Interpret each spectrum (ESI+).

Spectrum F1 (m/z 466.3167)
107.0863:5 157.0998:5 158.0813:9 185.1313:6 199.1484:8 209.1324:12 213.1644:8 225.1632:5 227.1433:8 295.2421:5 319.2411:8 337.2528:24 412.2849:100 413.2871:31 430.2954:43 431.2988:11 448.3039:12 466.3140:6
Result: [M+H]+ of glycocholic acid (C26H43NO6); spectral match. CC(CCC(O)=NCC(=O)O)C1CCC2C3C(O)CC4CC(O)CCC4(C)C3CC(O)C12C. Elutes at 181 s.
Peak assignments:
- 158.0813 C7H12NO3+ (piece *C(C)CCC(O)=NCC(=O)O)
- 185.1313 C14H17+
- 199.1484 C15H19+
- 209.1324 C16H17+
- 213.1644 C16H21+
- 225.1632 C17H21+
- 227.1433 C16H19O+
- 319.2411 C24H31+
- 337.2528 C24H33O+
- 412.2849 C26H38NO3+ loss of 3 H2O
- 430.2954 C26H40NO4+ loss of 2 H2O
- 448.3039 C26H42NO5+ loss of H2O
- 466.3140 C26H44NO6+ (precursor)

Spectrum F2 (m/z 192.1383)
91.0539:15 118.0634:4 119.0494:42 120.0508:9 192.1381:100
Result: Ion formula C12H18NO+; adduct and structure open. Elutes at 192 s.
Peak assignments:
- 91.0539 C7H7+
- 119.0494 C8H7O+ loss of C4H11N
- 192.1381 C12H18NO+ (precursor)

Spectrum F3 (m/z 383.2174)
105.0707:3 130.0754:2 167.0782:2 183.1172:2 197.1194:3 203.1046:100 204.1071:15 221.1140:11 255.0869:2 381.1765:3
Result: Ion formula C22H32NaO4+; adduct and structure open. Elutes at 194 s.
Peak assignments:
- 203.1046 C11H16NaO2+
- 221.1140 C11H18NaO3+

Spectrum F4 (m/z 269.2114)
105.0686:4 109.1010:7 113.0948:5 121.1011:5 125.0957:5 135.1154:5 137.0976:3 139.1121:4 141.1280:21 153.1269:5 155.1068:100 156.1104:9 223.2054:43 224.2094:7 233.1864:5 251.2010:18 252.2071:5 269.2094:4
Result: Ion formula C16H29O3+; adduct and structure open. Elutes at 293 s.
Peak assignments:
- 109.1010 C8H13+
- 121.1011 C9H13+
- 125.0957 C8H13O+
- 139.1121 C9H15O+
- 141.1280 C9H17O+
- 153.1269 C10H17O+
- 155.1068 C9H15O2+
- 223.2054 C15H27O+ loss of CH2O2
- 251.2010 C16H27O2+ loss of H2O
- 269.2094 C16H29O3+ (precursor)

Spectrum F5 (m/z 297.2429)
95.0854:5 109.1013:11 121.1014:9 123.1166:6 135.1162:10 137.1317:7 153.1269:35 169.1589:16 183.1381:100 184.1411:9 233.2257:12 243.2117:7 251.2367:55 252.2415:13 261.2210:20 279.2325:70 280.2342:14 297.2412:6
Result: Ion formula C18H33O3+; adduct and structure open. Elutes at 388 s.
Peak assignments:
- 95.0854 C7H11+
- 109.1013 C8H13+
- 121.1014 C9H13+
- 123.1166 C9H15+
- 135.1162 C10H15+
- 137.1317 C10H17+
- 153.1269 C10H17O+
- 169.1589 C11H21O+
- 183.1381 C11H19O2+
- 233.2257 C17H29+ loss of CH2O2 + H2O
- 243.2117 C18H27+ loss of 3 H2O
- 251.2367 C17H31O+ loss of CH2O2
- 261.2210 C18H29O+ loss of 2 H2O
- 279.2325 C18H31O2+ loss of H2O
- 297.2412 C18H33O3+ (precursor)

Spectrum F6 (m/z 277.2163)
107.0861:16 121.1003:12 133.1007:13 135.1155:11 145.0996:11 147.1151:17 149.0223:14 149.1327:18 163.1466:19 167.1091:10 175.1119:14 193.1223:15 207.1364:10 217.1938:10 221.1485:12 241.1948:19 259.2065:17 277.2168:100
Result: Ion formula C18H29O2+; adduct and structure open. Elutes at 413 s.
Peak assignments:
- 107.0861 C8H11+
- 121.1003 C9H13+
- 133.1007 C10H13+
- 149.1327 C11H17+
- 175.1119 C12H15O+
- 193.1223 C12H17O2+ loss of C6H12
- 207.1364 C13H19O2+ loss of C5H10
- 217.1938 C16H25+ loss of C2H4O2
- 241.1948 C18H25+ loss of 2 H2O
- 259.2065 C18H27O+ loss of H2O
- 277.2168 C18H29O2+ (precursor)

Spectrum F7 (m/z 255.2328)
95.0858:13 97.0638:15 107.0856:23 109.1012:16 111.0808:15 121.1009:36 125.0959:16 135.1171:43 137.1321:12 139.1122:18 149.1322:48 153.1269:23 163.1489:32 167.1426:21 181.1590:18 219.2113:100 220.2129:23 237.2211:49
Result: Ion formula C16H31O2+; adduct and structure open. Elutes at 467 s.
Peak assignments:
- 95.0858 C7H11+
- 97.0638 C6H9O+
- 107.0856 C8H11+
- 109.1012 C8H13+
- 111.0808 C7H11O+
- 121.1009 C9H13+
- 125.0959 C8H13O+
- 135.1171 C10H15+
- 137.1321 C10H17+
- 139.1122 C9H15O+
- 153.1269 C10H17O+
- 167.1426 C11H19O+ loss of C5H12O
- 181.1590 C12H21O+ loss of C4H10O
- 219.2113 C16H27+ loss of 2 H2O
- 237.2211 C16H29O+ loss of H2O

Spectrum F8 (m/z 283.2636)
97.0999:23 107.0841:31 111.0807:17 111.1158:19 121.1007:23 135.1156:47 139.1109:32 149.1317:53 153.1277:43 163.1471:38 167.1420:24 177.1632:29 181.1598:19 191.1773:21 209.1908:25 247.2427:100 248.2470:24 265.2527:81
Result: Ion formula C18H35O2+; adduct and structure open. Elutes at 529 s.
Peak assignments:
- 111.0807 C7H11O+
- 111.1158 C8H15+
- 121.1007 C9H13+
- 135.1156 C10H15+
- 139.1109 C9H15O+
- 149.1317 C11H17+
- 153.1277 C10H17O+
- 167.1420 C11H19O+
- 181.1598 C12H21O+
- 209.1908 C14H25O+ loss of C4H10O
- 247.2427 C18H31+ loss of 2 H2O
- 265.2527 C18H33O+ loss of H2O

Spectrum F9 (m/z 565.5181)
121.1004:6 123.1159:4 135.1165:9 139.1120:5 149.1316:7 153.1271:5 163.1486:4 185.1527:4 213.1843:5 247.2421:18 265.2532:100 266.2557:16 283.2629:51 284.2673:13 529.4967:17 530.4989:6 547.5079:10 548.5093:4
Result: Ion formula C36H69O4+; adduct and structure open. Class: Fatty Acyls. Elutes at 532 s.
Peak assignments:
- 121.1004 C9H13+
- 135.1165 C10H15+
- 139.1120 C9H15O+
- 149.1316 C11H17+
- 153.1271 C10H17O+
- 213.1843 C13H25O2+
- 247.2421 C18H31+
- 265.2532 C18H33O+
- 283.2629 C18H35O2+
- 529.4967 C36H65O2+ loss of 2 H2O
- 547.5079 C36H67O3+ loss of H2O

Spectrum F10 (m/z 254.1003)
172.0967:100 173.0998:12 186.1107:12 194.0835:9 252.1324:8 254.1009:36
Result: Ion C10H17NNaO5+, likely [M+Na]+ of C10H17NO5; structure open. Class: Carboxylic acids and derivatives. Elutes at 576 s.
Peak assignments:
- 172.0967 C8H14NO3+ loss of C2H3NaO2
- 254.1009 C10H17NNaO5+ (precursor)
Possible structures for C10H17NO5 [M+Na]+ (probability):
- 0.42 2-[acetyl(2-acetyloxyethyl)amino]ethyl acetate, CC(=O)OCCN(CCOC(C)=O)C(C)=O
- 0.04 (2-acetamido-3-acetyloxybutyl) acetate, CC(=O)NC(COC(C)=O)C(C)OC(C)=O
- 0.03 CC(=O)OCC(COC(C)=O)N(C)C(C)=O (in silico)
- 0.51 something else

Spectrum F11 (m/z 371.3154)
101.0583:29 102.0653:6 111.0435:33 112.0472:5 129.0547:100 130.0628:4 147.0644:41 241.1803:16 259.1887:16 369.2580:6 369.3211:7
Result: Level 3: C22H42O4 | [M+H]+ | Di(2-ethylhexyl) adipate or isomer | CCCCC(CC)COC(=O)CCCCC(=O)OCC(CC)CCCC. Elutes at 597 s.
Peak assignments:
- 111.0435 C6H7O2+
- 129.0547 C6H9O3+
- 147.0644 C6H11O4+
- 241.1803 C14H25O3+
- 259.1887 C14H27O4+

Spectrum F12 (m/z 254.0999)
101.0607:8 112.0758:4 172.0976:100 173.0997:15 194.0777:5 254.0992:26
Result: Ion C10H17NNaO5+, likely [M+Na]+ of C10H17NO5; structure open. Elutes at 606 s.
Peak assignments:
- 101.0607 C5H9O2+
- 112.0758 C6H10NO+
- 172.0976 C8H14NO3+ loss of C2H3NaO2
- 194.0777 C8H13NNaO3+ loss of C2H4O2
- 254.0992 C10H17NNaO5+ (precursor)
Possible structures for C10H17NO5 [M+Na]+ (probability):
- 0.42 2-[acetyl(2-acetyloxyethyl)amino]ethyl acetate, CC(=O)OCCN(CCOC(C)=O)C(C)=O
- 0.04 (2-acetamido-3-acetyloxybutyl) acetate, CC(=O)NC(COC(C)=O)C(C)OC(C)=O
- 0.03 CC(=O)OCC(COC(C)=O)N(C)C(C)=O (in silico)
- 0.51 something else

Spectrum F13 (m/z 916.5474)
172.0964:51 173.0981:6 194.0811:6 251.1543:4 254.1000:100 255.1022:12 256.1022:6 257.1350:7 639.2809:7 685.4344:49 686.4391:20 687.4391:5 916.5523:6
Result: No confident match or formula. Elutes at 673 s.

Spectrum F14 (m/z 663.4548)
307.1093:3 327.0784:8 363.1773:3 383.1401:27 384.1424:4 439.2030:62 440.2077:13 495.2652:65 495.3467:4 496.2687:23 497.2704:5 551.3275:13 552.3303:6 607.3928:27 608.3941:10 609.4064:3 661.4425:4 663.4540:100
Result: Level 2: Tris(2,4-di-tert-butylphenyl)phosphate | C42H63O4P | [M+H]+ | CC(C)(C)c1ccc(OP(=O)(Oc2ccc(C(C)(C)C)cc2C(C)(C)C)Oc2ccc(C(C)(C)C)cc2C(C)(C)C)c(C(C)(C)C)c1. Elutes at 674 s.
Peak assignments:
- 383.1401 C22H24O4P+
- 439.2030 C26H32O4P+
- 495.2652 C30H40O4P+
- 551.3275 C34H48O4P+
- 607.3928 C38H56O4P+ loss of C4H8
- 663.4540 C42H64O4P+ (precursor)

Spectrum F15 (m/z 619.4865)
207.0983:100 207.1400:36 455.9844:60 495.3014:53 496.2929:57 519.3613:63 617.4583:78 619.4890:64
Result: No annotation. Elutes at 678 s.

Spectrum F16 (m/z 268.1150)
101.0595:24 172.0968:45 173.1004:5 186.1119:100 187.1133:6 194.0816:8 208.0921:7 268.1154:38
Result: Ion C11H19NNaO5+, likely [M+Na]+ of C11H19NO5; structure open. Elutes at 748 s.
Peak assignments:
- 101.0595 C5H9O2+
- 172.0968 C8H14NO3+ loss of C3H5NaO2
- 186.1119 C9H16NO3+ loss of C2H3NaO2
- 194.0816 C10H12NO3+ loss of CH7NaO2
- 268.1154 C11H19NNaO5+ (precursor)
Possible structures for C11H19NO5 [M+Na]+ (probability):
- 0.11 CCC(=O)OCCN(CCOC(C)=O)C(C)=O (in silico)
- 0.09 2-[formyl(2-propanoyloxyethyl)amino]ethyl propanoate, CCC(=O)OCCN(C=O)CCOC(=O)CC
- 0.80 something else

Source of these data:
Organism or sample type: Cyanobacteria
Mass spectrometer: maXis
Study: Cyanobacteria Plate 32 33 34
